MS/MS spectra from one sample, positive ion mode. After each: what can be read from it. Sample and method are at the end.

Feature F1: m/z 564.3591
87.0445,4 [C4H7O2+]; 89.0597,63 [C4H9O2+ (*CCOCCO)]; 90.0631,6; 131.0703,5 [C6H11O3+]; 133.0855,100 [C6H13O3+ (*CCOCCOCCO)]; 134.0892,9; 177.1115,35 [C8H17O4+ (*CCOCCOCCOCCO)]; 221.1373,6 [C10H21O5+ (*CCOCCOCCOCCOCCO)]; 547.3319,15 [C24H51O13+ loss of NH3]; 548.3367,5
Call: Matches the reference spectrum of dodecaethylene glycol. Formula C24H50O13, ion [M+NH4]+, structure OCCOCCOCCOCCOCCOCCOCCOCCOCCOCCOCCOCCO. Eluted at 3.3 min.

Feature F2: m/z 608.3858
87.0438,6 [C4H7O2+]; 89.0598,63 [C4H9O2+ (*CCOCCO)]; 131.0699,7; 133.0854,100 [C6H13O3+ (*CCOCCOCCO)]; 134.0890,7; 177.1116,38 [C8H17O4+ (*CCOCCOCCOCCO)]; 221.1375,6 [C10H21O5+ (*CCOCCOCCOCCOCCO)]; 591.3577,15; 592.3604,5; 608.3824,5 [precursor]
Call: Level 2: HO-PEG13-OH | C26H54O14 | [M+NH4]+ | OCCOCCOCCOCCOCCOCCOCCOCCOCCOCCOCCOCCOCCO. Eluted at 3.4 min.

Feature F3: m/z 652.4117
87.0439,5 [C4H7O2+]; 89.0596,63 [C4H9O2+]; 131.0695,5 [C6H11O3+]; 133.0855,100 [C6H13O3+]; 177.1115,43 [C8H17O4+]; 221.1377,8 [C10H21O5+]; 265.1643,5; 635.3843,20; 636.3832,6; 652.4099,9 [precursor]
Call: Formula C28H58O15, ion [M+NH4]+. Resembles HO-PEG14-OH (OCCOCCOCCOCCOCCOCCOCCOCCOCCOCCOCCOCCOCCOCCO) but not peak for peak; possibly an isomer. Eluted at 3.5 min.

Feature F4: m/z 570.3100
255.2101,33 [C19H27+]; 353.1783,47 [C19H29O4S+]; 394.3117,31 [C24H44NOS+]; 412.3214,89; 413.3247,27; 430.3327,38; 463.2492,28 [C26H39O5S+]; 510.2870,100 [C27H44NO6S+ loss of C2H4O2]; 511.2911,40; 570.3078,67 [precursor]
Call: Ion C29H48NO8S+, likely [M+H]+ of C29H47NO8S; structure open. Likely class: Steroids and steroid derivatives. Eluted at 4.3 min.

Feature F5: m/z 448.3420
128.0696,14 [C6H10NO2+]; 161.1326,9 [C12H17+]; 255.2103,9 [C19H27+]; 273.2195,17 [C19H29O+]; 430.3322,100 [C27H44NO3+ loss of H2O]; 431.3364,53 [C27H45NO3+•]; 432.3403,7; 448.3408,4 [precursor]
Call: Composition C27H46NO4+; not identified further. Likely class: Steroids and steroid derivatives. Eluted at 4.3 min.

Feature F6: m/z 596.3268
155.0269,50 [C6H7N2OS+]; 187.0900,50 [C8H15N2OS+]; 213.0683,67; 250.1596,51; 268.1701,36; 284.1424,100; 285.1945,47 [C18H25N2O+]; 312.1371,32; 375.2065,18; 410.2445,23
Call: Ion C32H46N5O4S+, likely [M+H]+ of C32H45N5O4S; structure open. Likely class: Carboxylic acids and derivatives. Eluted at 4.4 min.
Structure candidates for C32H45N5O4S [M+H]+, most likely first: 0.55 CC(C)C(NC(=O)N(C)Cc1csc(C(C)(C)O)n1)C(=O)NC(Cc1ccccc1)CC(O)C(N)Cc1ccccc1; 0.04 CC(C)C1=NC(CN(C)C(=O)NC(C(=O)NC(Cc2ccccc2)CC(O)C(N)Cc2ccccc2)C(C)C)=CS1=O; 0.03 CC(C)c1scc(CN(C)C(=O)NC(C(=O)NC(Cc2ccccc2)CC(O)C(N)Cc2ccccc2)C(C)C)[n+]1[O-]; 0.38 not listed

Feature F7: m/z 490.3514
161.1318,15 [C12H17+]; 255.2093,15 [C19H27+]; 273.2198,43 [C19H29O+]; 383.2932,26 [C26H39O2+]; 412.3195,29 [C27H42NO2+ loss of C2H6O3]; 413.3232,12; 430.3303,100 [C27H44NO3+ loss of C2H4O2]; 431.3345,33; 472.3413,14 [C29H46NO4+ loss of H2O]; 490.3512,44 [precursor]
Call: Ion C29H48NO5+, likely [M+H]+ of C29H47NO5; structure open. Likely class: Steroids and steroid derivatives. Eluted at 4.7 min.
Structure candidates for C29H47NO5 [M+H]+, most likely first: 0.15 CC(=O)OC1CC(CO)CNC12OC1CC3C4CCC5CC(O)CCC5(C)C4CCC3(C)C1C2C (in silico); 0.03 CC(=O)OC1CCC2(C)C(CCC3C2CCC2(C)C3CC3OC4(NCC(CO)CC4O)C(C)C32)C1 (in silico); 0.82 not listed

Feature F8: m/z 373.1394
144.0547,25 [C8H6N3+]; 146.0589,18 [C9H8NO+]; 169.0500,22 [C9H5N4+]; 187.0856,16 [C11H11N2O+]; 212.0806,62 [C12H10N3O+]; 271.0965,14 [C17H11N4+]; 288.1230,9 [C17H14N5+ loss of C3H3NO2]; 313.1075,17 [C19H13N4O+ loss of CH4N2O]; 355.1286,100 [C20H15N6O+ loss of H2O]; 356.1313,21
Call: Ion C20H17N6O2+, likely [M+H]+ of C20H16N6O2; structure open. Eluted at 4.8 min.
Structure candidates for C20H16N6O2 [M+H]+, most likely first: 0.23 Cc1cc(C#N)cc(CO)c1Oc1cc(N)nc(Nc2ccc(C#N)cc2)n1 (in silico); 0.77 not listed

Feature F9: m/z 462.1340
258.0462,36; 260.0600,83; 284.0446,20; 299.0704,82; 353.1146,100; 354.1183,49; 387.1021,75; 388.1025,32; 412.0929,30 [C18H12F2N7O3+ loss of CH6O2]; 444.1216,24 [C19H16F2N7O4+ loss of H2O]
Call: Best formula C19H17F2N7O5 as [M+H]+; not identified further. Eluted at 5.0 min.

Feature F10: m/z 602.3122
102.0560,3; 129.1007,3; 133.0852,4; 166.0892,3 [C6H16NO2S+]; 197.1507,9 [C10H22NaO2+]; 432.2245,55; 433.2293,11; 600.2463,3; 600.3050,7; 602.3121,100
Call: Ion C32H45N5NaO3S+, likely [M+Na]+ of C32H45N5O3S; structure open. Eluted at 5.1 min.
Structure candidates for C32H45N5O3S [M+Na]+, most likely first: 0.49 CC(C)c1nc(CN(C)C(=O)NC(C(=O)NC(Cc2ccccc2)CC(O)C(N)Cc2ccccc2)C(C)C)cs1; 0.51 not listed

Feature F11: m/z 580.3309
140.0514,50 [C7H10NS+]; 171.0941,55 [C8H15N2S+]; 195.0591,11; 197.0735,100 [C9H13N2OS+]; 250.1580,46; 268.1476,93 [C13H22N3OS+]; 269.1523,15; 285.1952,41 [C18H25N2O+]; 296.1416,22; 410.2403,14 [C24H32N3O3+]
Call: Ion C32H46N5O3S+, likely [M+H]+ of C32H45N5O3S; structure open. Likely class: Carboxylic acids and derivatives. Eluted at 5.1 min.
Structure candidates for C32H45N5O3S [M+H]+, most likely first: 0.60 CC(C)c1nc(CN(C)C(=O)NC(C(=O)NC(Cc2ccccc2)CC(O)C(N)Cc2ccccc2)C(C)C)cs1; 0.40 not listed

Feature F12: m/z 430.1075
146.0590,4 [C9H8NO+]; 210.0650,7; 267.0434,5; 353.1139,100 [C17H14FN6O2+ loss of CH3NOS]; 354.1181,31; 412.0969,27 [C18H15FN7O2S+ loss of H2O]; 413.0987,7
Call: Formula C18H16FN7O3S ([M+H]+), rings plus double bonds: 14. No structure assigned. Eluted at 5.2 min.

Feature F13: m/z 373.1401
85.0386,3 [C3H5N2O+]; 148.0741,6 [C7H8N4+•]; 160.0496,39 [C8H6N3O+]; 161.0514,4; 209.0436,7; 214.0968,15 [C12H12N3O+]; 226.0716,4 [C11H8N5O+]; 289.1073,5 [C17H13N4O+ loss of C3H4N2O]; 313.1087,3 [C19H13N4O+ loss of CH4N2O]; 373.1396,100 [precursor]
Call: Ion C20H17N6O2+, likely [M+H]+ of C20H16N6O2; structure open. Likely class: Organooxygen compounds. Eluted at 5.4 min.
Structure candidates for C20H16N6O2 [M+H]+, most likely first: 0.15 Cc1cc(C#N)cc(C)c1Oc1cc(N)nc(Nc2ccc(C#N)c(O)c2)n1 (in silico); 0.85 not listed

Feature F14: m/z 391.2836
147.1157,53 [C11H15+]; 159.1157,30 [C12H15+]; 161.1322,53 [C12H17+]; 199.1473,33 [C15H19+]; 201.1637,47 [C15H21+]; 215.1787,55 [C16H23+]; 309.2566,86 [C23H33+ loss of CH6O4]; 327.2662,89 [C23H35O+ loss of CH2O2 + H2O]; 337.2504,49 [C24H33O+ loss of 3 H2O]; 355.2628,100 [C24H35O2+ loss of 2 H2O]
Call: Level 2: 12-Ketolithocholic acid | C24H38O4 | [M+H]+ | C1CC(C(C)CCC(=O)O)C2(C)C(=O)CC3C(CCC4CC(O)CCC43C)C12. Compound class: Steroids and steroid derivatives. Eluted at 5.4 min.

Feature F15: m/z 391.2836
147.1162,65 [C11H15+]; 159.1160,31 [C12H15+]; 161.1321,55 [C12H17+]; 199.1460,35; 201.1617,30; 215.1786,54 [C16H23+]; 309.2580,56 [C23H33+ loss of CH6O4]; 327.2660,48 [C23H35O+ loss of CH2O2 + H2O]; 337.2525,52 [C24H33O+ loss of 3 H2O]; 355.2618,100 [C24H35O2+ loss of 2 H2O]
Call: Level 2: 12-Ketolithocholic acid | C24H38O4 | [M+H]+ | CC(CCC(=O)O)C1CCC2C3CCC4CC(O)CCC4(C)C3CC(=O)C12C. Eluted at 5.5 min.

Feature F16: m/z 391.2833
145.1004,61 [C11H13+]; 149.1316,22 [C11H17+]; 199.1470,23 [C15H19+]; 201.1622,18 [C15H21+]; 213.1627,18 [C16H21+]; 215.1787,20 [C16H23+]; 309.2567,100 [C23H33+ loss of CH6O4]; 310.2603,21; 337.2519,24 [C24H33O+ loss of 3 H2O]; 355.2618,50 [C24H35O2+ loss of 2 H2O]
Call: Level 2: 12-Ketolithocholic acid | C24H38O4 | [M+H]+ | CC(CCC(=O)O)C1CCC2C3CCC4CC(O)CCC4(C)C3CC(=O)C12C. Eluted at 5.6 min.

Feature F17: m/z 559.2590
250.1014,34 [C17H13FN+]; 276.1171,10 [C19H15FN+]; 292.1489,29 [C20H19FN+]; 293.1527,5; 362.1525,7; 380.1650,20; 422.2110,17; 440.2224,100; 441.2255,34; 466.2016,15
Call: Ion C33H36FN2O5+, likely [M+H]+ of C33H35FN2O5; structure open. Likely class: Pyrroles. Eluted at 5.8 min.

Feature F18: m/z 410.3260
135.1155,10 [C10H15+]; 149.1326,10 [C11H17+]; 161.1312,9 [C12H17+]; 175.1474,8 [C13H19+]; 215.1779,11 [C16H23+]; 247.1662,10; 261.1828,10; 339.2661,8 [C24H35O+ loss of H9NO3]; 357.2777,100 [C24H37O2+ loss of 2 H2O + NH3]; 358.2807,23
Call: Tentative: Deoxycholic acid (C24H40O4, [M+NH4]+), C1CC2C3CCC4CC(O)CCC4(C)C3CC(O)C2(C)C1C(C)CCC(=O)O, or a close isomer. The spectrum does not separate it from ChenoDeoxyCholic acid (CC(CCC(=O)O)C1CCC2C3C(O)CC4CC(O)CCC4(C)C3CCC12C). Eluted at 5.9 min.

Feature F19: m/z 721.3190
140.0522,32 [C7H10NS+ (*Cc1csc(C(C)C)n1)]; 171.0940,51 [C8H15N2S+ (*N(C)Cc1csc(C(C)C)n1)]; 197.0734,70 [C9H13N2OS+ (*C(=O)N(C)Cc1csc(C(C)C)n1)]; 198.0759,8; 268.1467,100 [C13H22N3OS+ (*C(NC(=O)N(C)Cc1csc(C(C)C)n1)C(C)C)]; 269.1491,16; 270.1444,5 [C12H20N3O4+]; 296.1418,39; 297.1446,6; 426.1833,13
Call: Putatively Ritonavir (C37H48N6O5S2, [M+H]+): CC(C)c1nc(CN(C)C(=O)NC(C(=O)NC(Cc2ccccc2)CC(O)C(Cc2ccccc2)NC(=O)OCc2cncs2)C(C)C)cs1. Eluted at 6.0 min.

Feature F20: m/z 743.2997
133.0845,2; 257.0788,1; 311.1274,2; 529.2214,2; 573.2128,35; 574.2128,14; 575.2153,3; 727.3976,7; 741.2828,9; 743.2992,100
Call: Formula C37H48N6O5S2, ion [M+Na]+. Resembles Ritonavir (CC(C)c1nc(CN(C)C(=O)NC(C(=O)NC(Cc2ccccc2)CC(O)C(Cc2ccccc2)NC(=O)OCc2cncs2)C(C)C)cs1) but not peak for peak; possibly an isomer. Class: Carboxylic acids and derivatives. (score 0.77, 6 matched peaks). Eluted at 6.1 min.

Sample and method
Organism or sample type: Homo sapiens
Instrument: maXis
Preparation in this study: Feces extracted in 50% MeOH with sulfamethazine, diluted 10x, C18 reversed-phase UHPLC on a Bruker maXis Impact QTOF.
Material: feces
Treatment: with buffer
Extract: 50% methanol
Clinical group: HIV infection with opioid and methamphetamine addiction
Method: C18 RP-UHPLC, Bruker maXis Impact
Study: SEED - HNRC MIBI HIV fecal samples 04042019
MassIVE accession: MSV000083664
